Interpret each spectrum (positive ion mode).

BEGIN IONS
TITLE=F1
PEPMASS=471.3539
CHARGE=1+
79.0551 7
96.0812 76 C6H10N+
100.1126 14 C6H14N+
113.1078 17 C6H13N2+
114.0917 269 C6H12NO+
115.0755 8
132.1021 29 C6H14NO2+
209.1651 99 C12H21N2O+
210.1488 19 C12H20NO2+
226.1915 19 C12H24N3O+
227.1755 108 C12H23N2O2+
228.1595 195 C12H22NO3+
245.1859 110 C12H25N2O3+
245.2086 7
317.2676 6
322.2483 67
340.2602 48 C18H34N3O3+
340.2978 8
341.2433 78
358.2706 142 C18H36N3O4+
382.9701 6
435.3332 13 C24H43N4O3+ (2 H2O lost)
453.3438 93 C24H45N4O4+ (H2O lost)
454.3281 40 C24H44N3O5+ (NH3 lost)
471.3543 999 C24H47N4O5+ precursor
END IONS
The ion is C24H47N4O5+. Likely class: Fatty Acyls. Confidence 1.00. RT 234 s.

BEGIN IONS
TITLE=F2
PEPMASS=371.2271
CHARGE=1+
87.0446 40
89.0602 999 C4H9O2+
101.0601 103 C5H9O2+
111.0442 102 C6H7O2+
129.0547 145 C6H9O3+
133.0860 570 C6H13O3+
147.0652 152 C6H11O4+
177.1121 104 C8H17O4+
371.2302 33 C16H35O9+ precursor
END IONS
The ion is C16H35O9+. Likely class: Organooxygen compounds. Confidence 0.99. RT 215 s.

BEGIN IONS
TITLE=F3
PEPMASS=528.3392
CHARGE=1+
86.0970 999 C5H12N+
89.0603 45
101.0712 72 C4H9N2O+
128.1070 33
129.1022 25
167.9501 22
173.1285 869 C8H17N2O2+
199.1806 482 C11H23N2O+
201.1234 794 C9H17N2O3+
215.1390 238 C10H19N2O3+
227.1753 252 C12H23N2O2+
269.1855 45
314.2070 488
328.2230 372 C16H30N3O4+
427.2900 81
521.3506 24
528.3409 31 C25H46N5O7+ precursor
END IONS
Ion C25H46N5O7+, likely [M+H]+ of C25H45N5O7; structure open. Likely class: Carboxylic acids and derivatives. Confidence 0.97. RT 317 s.

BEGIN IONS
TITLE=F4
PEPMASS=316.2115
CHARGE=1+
81.0704 55 C6H9+
84.0815 53 C5H10N+
102.0917 999 C5H12NO+
115.0394 32
123.1170 215 C9H15+
128.1069 27
316.2119 477 C16H30NO5+ precursor
END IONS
Ion C16H30NO5+, likely [M+H]+ of C16H29NO5; structure open. Likely class: Fatty Acyls. Confidence 0.91. RT 196 s.
Chance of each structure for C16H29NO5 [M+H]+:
- COC(=O)CCC(=O)OCCN1C(C)(C)CC(O)CC1(C)C (11%)
- CC1(C)CC(OC(=O)CCCC(=O)O)CC(C)(C)N1CCO (in silico) (3%)
- COC(=O)CCC(=O)OC1CC(C)(C)N(CCO)C(C)(C)C1 (in silico) (3%)
- something else (83%)

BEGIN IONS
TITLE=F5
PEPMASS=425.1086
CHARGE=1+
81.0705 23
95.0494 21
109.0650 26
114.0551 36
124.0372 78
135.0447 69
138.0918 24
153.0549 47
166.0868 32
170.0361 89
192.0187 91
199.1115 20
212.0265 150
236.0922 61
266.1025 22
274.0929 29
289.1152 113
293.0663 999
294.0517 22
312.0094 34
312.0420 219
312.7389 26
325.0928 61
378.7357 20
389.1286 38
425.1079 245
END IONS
Unknown. RT 335 s.

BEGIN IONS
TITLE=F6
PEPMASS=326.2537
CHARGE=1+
81.0702 21
87.0446 62 C4H7O2+
89.0602 47 C4H9O2+
97.0290 29
97.0649 24
99.0811 44 C6H11O+
101.0964 31
107.0707 44 C4H11O3+
107.0855 21
115.0394 21
115.0756 92 C6H11O2+
117.0913 999 C6H13O2+
129.0550 53 C6H9O3+
147.0652 31
163.1329 131 C8H19O3+
175.1328 304 C9H19O3+
193.1440 54 C9H21O4+
233.1748 46 C12H25O4+ (C3H11NO2 lost)
251.1844 23
291.1230 22
291.1600 21
308.1892 24
309.1333 40
309.2268 390
END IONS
Ion C15H36NO6+, likely [M+NH4]+ of C15H32O6; structure open. Likely class: Organooxygen compounds. Confidence 0.95. RT 318 s.

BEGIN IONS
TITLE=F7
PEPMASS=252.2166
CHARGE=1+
99.0810 34
107.0859 24
117.0913 292 C6H13O2+
118.0945 114
131.1067 999 C7H15O2+
175.1329 38
189.1484 70 C10H21O3+ (C2H9NO lost)
207.1591 716 C10H23O4+ (C2H7N lost)
229.0373 36
252.2142 85
END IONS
Ion C12H30NO4+, likely [M+NH4]+ of C12H26O4; structure open. Likely class: Organooxygen compounds. Confidence 0.93. RT 263 s.

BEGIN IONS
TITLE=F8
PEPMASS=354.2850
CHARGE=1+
83.0499 37
97.0652 34
99.0804 28
107.0861 27
109.0650 30
115.0759 73 C6H11O2+
117.0913 999 C6H13O2+
130.0867 69
149.0970 47 C10H13O+
167.1070 49 C10H15O2+
175.1328 372 C9H19O3+
193.1440 99 C9H21O4+
233.1759 41
249.0326 31
273.1492 58
285.9166 29
301.1448 36
309.2270 611
319.1544 59
337.1653 36
350.6924 30
END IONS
Ion C17H40NO6+, likely [M+NH4]+ of C17H36O6; structure open. Likely class: Organooxygen compounds. Confidence 0.96. RT 320 s.
Chance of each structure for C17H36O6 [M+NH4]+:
- CCOCC(C)OCC(C)OCC(C)OCC(C)OCC(C)O (43%)
- CCOC(C)COC(C)COC(C)COC(C)COC(C)CO (11%)
- CCOCCCOCCCOCCCOCCCOCCCO (in silico) (3%)
- something else (43%)

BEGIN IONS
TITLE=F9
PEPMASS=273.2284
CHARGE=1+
81.0705 31
91.0545 21
95.0497 29
95.0861 31
98.0604 78 C5H8NO+
111.0442 24
111.1172 96 C8H15+
114.0665 881 C4H8N3O+
125.0965 22
128.1435 483 C8H18N+
135.0801 39
139.1120 27
143.1429 26
160.1692 49 C9H22NO+
182.1540 999 C11H20NO+ (C2H9N3O lost)
185.1322 21
214.1227 30
214.1803 479 C12H24NO2+ (CH5N3 lost)
224.1759 289 C12H22N3O+ (CH7NO lost)
228.1602 30
229.1434 21
231.2063 23
237.1597 67
256.2018 32
273.2285 793 C13H29N4O2+ precursor
END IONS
Ion C13H29N4O2+, likely [M+H]+ of C13H28N4O2; structure open. Confidence 0.78. RT 330 s.

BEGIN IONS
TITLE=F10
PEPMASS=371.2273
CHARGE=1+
83.0497 58 C5H7O+
87.0445 61 C4H7O2+
89.0603 999 C4H9O2+
101.0601 318 C5H9O2+
111.0444 284 C6H7O2+
129.0548 439 C6H9O3+
133.0861 596 C6H13O3+
147.0652 373 C6H11O4+
160.0995 21
172.8749 23
177.1122 86 C8H17O4+
262.7783 20
327.2027 29
END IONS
The ion is C16H35O9+. Confidence 0.99. RT 194 s.

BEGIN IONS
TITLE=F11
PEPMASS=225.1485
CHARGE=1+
81.0705 95 C6H9+
85.0290 543 C4H5O2+
91.0549 53 C7H7+
93.0704 94 C7H9+
95.0497 65 C6H7O+
95.0860 158 C7H11+
97.0653 82 C6H9O+
99.0445 534 C5H7O2+
105.0703 103 C8H9+
107.0860 229 C8H11+
109.0651 161 C7H9O+
109.1017 180 C8H13+
119.0857 110 C9H11+
121.0651 62 C8H9O+
121.1013 198 C9H13+
123.0807 328 C8H11O+
123.1170 375 C9H15+
125.0964 115 C8H13O+
133.1010 79 C10H13+ (C3H8O3 lost)
137.0960 225 C9H13O+ (C4H8O2 lost)
139.1119 59 C9H15O+ (C4H6O2 lost)
147.0807 72 C10H11O+ (C3H10O2 lost)
147.1168 129 C11H15+ (C2H6O3 lost)
149.0961 241 C10H13O+ (C3H8O2 lost)
151.0751 109 C9H11O2+ (C4H10O lost)
161.0962 60 C11H13O+ (C2H8O2 lost)
161.1321 82 C12H17+ (CH2O2 + H2O lost)
165.0911 125 C10H13O2+ (C3H8O lost)
165.1275 133 C11H17O+ (C2H4O2 lost)
167.1065 237 C10H15O2+ (C3H6O lost)
179.1070 136 C11H15O2+ (C2H6O lost)
183.1376 159 C11H19O2+ (C2H2O lost)
189.1277 157 C13H17O+ (2 H2O lost)
207.1032 119
207.1379 999 C13H19O2+ (H2O lost)
225.1463 247
END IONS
Ion C13H21O3+, likely [M+H]+ of C13H20O3; structure open. Confidence 0.84. RT 304 s.

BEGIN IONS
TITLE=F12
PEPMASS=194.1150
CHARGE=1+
87.0446 508 C4H7O2+
93.0705 16
107.0494 12
107.9601 34
108.9616 119
110.0602 32 C6H8NO+ (C3H9NaO lost)
111.0448 12
121.0648 12
124.8525 12
125.0598 14
135.0442 52
141.9708 13
142.9780 12
152.0704 27
152.9509 35
153.0280 13
153.0537 14
166.0866 18
170.9615 21
170.9738 21
176.0699 13
176.1060 20
194.1156 999 C9H17NNaO2+ precursor
END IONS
The ion is C9H17NNaO2+. This ion alone may not settle the call. Confidence 0.98. RT 244 s.

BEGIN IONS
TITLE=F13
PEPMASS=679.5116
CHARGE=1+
79.0551 23 C6H7+
89.0601 24
96.0811 142 C6H10N+
113.1077 51 C6H13N2+
114.0916 582 C6H12NO+
190.0970 17
209.1650 363 C12H21N2O+
226.1907 137
227.1755 65 C12H23N2O2+
228.1597 210 C12H22NO3+
321.2646 35 C17H37O5+
322.2483 286
339.2766 82 C18H35N4O2+
340.2570 31 C13H34N5O5+
341.2450 83
373.1422 23
434.3521 27
435.3330 120 C24H43N4O3+
452.3612 48 C24H46N5O3+
548.4164 99
566.4280 37 C30H56N5O5+
661.5020 283 C36H65N6O5+ (H2O lost)
679.5118 999 C36H67N6O6+ precursor
END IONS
The ion is C36H67N6O6+. Likely class: Lactams. Confidence 0.90. RT 308 s.

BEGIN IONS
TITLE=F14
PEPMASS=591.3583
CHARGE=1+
87.0446 151 C4H7O2+
89.0602 999 C4H9O2+
131.0704 34 C6H11O3+
133.0859 523 C6H13O3+
177.1126 109 C8H17O4+
END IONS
[M+H]+ of HO-PEG13-OH (C26H54O14); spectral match. OCCOCCOCCOCCOCCOCCOCCOCCOCCOCCOCCOCCOCCO. RT 271 s.

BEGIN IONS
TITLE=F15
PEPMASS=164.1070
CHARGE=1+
91.0548 32 C7H7+ (C3H7NO lost)
93.0704 100 C7H9+ (C3H5NO lost)
105.0703 19
109.0651 34 C7H9O+ (C3H5N lost)
119.0494 657 C8H7O+ (C2H7N lost)
164.1070 999 C10H14NO+ precursor
END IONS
The ion is C10H14NO+. Likely class: Benzene and substituted derivatives. Confidence 1.00. RT 338 s.

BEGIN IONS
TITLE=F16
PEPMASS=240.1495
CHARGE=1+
79.0549 10
84.9603 6
91.0552 11 C7H7+
93.0581 7
95.0496 54
105.0700 6
106.0655 68 C7H8N+
108.0812 229 C7H10N+
109.0659 6
116.0499 13 C8H6N+
123.0808 12
133.0762 247 C8H9N2+
134.0603 16
134.1045 7
137.0965 9
154.0869 7
165.0920 16
175.1585 6
176.0542 7
181.1234 11
199.0953 9
222.1216 12
222.1494 8
223.1220 105
240.1501 999 C15H18N3+ precursor
END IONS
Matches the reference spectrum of Ditolylguanidine. Formula C15H17N3, ion [M+H]+, structure Cc1ccccc1NC(=N)Nc1ccccc1C. Belongs to Benzene and substituted derivatives. RT 305 s.

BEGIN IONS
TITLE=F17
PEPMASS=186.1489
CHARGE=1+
79.0547 55 C6H7+
81.0703 109 C6H9+
84.0448 53 C4H6NO+
84.9600 37
85.0651 34 C5H9O+
91.0547 249 C7H7+ (C3H13NO2 lost)
93.0369 29
93.0703 293 C7H9+ (C3H11NO2 lost)
95.0496 44 C6H7O+ (C4H13NO lost)
95.0860 726 C7H11+ (C3H9NO2 lost)
98.0604 40 C5H8NO+ (C5H12O lost)
100.0760 49 C5H10NO+ (C5H10O lost)
103.9559 58
107.0856 48 C8H11+ (C2H9NO2 lost)
109.1015 745 C8H13+ (C2H7NO2 lost)
111.0806 32 C7H11O+ (C3H9NO lost)
112.1122 62 C7H14N+ (C3H6O2 lost)
119.0022 34
119.0858 443 C9H11+ (CH9NO2 lost)
121.9663 207
124.1121 46 C8H14N+ (C2H6O2 lost)
126.0553 116
130.1590 76 C8H20N+ (C2O2 lost)
134.0966 202 C9H12N+ (CH8O2 lost)
136.1124 112 C9H14N+ (CH6O2 lost)
137.0961 742 C9H13O+ (CH7NO lost)
140.0708 32
144.0655 51
144.9818 44
154.1226 284 C9H16NO+ (CH4O lost)
157.0876 38
162.9924 101
163.0280 64
163.1142 38
168.1379 49 C10H18NO+ (H2O lost)
186.1488 999 C10H20NO2+ precursor
END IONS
The ion is C10H20NO2+. Confidence 1.00. RT 337 s.

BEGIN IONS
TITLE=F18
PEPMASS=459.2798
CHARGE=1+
83.0572 20
87.0443 89 C4H7O2+
89.0602 999 C4H9O2+
107.0712 23
133.0859 601 C6H13O3+
177.1117 106 C8H17O4+
END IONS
decaethylene glycol, OCCOCCOCCOCCOCCOCCOCCOCCOCCOCCO; C20H42O11, [M+H]+. No standard was run. Likely class: Organooxygen compounds. Confidence 0.92. RT 247 s.
Chance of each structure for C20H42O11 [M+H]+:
- decaethylene glycol, OCCOCCOCCOCCOCCOCCOCCOCCOCCOCCO (92%)
- something else (8%)

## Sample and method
Source given for the study: environmental samples
Instrument: Q Exactive
Preparation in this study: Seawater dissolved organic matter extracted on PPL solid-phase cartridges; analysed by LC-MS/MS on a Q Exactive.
Sample metadata: material: seawater dissolved organic matter (PPL extract); setting: coastal survey (MBHUI); extract: PPL solid phase extraction
Study: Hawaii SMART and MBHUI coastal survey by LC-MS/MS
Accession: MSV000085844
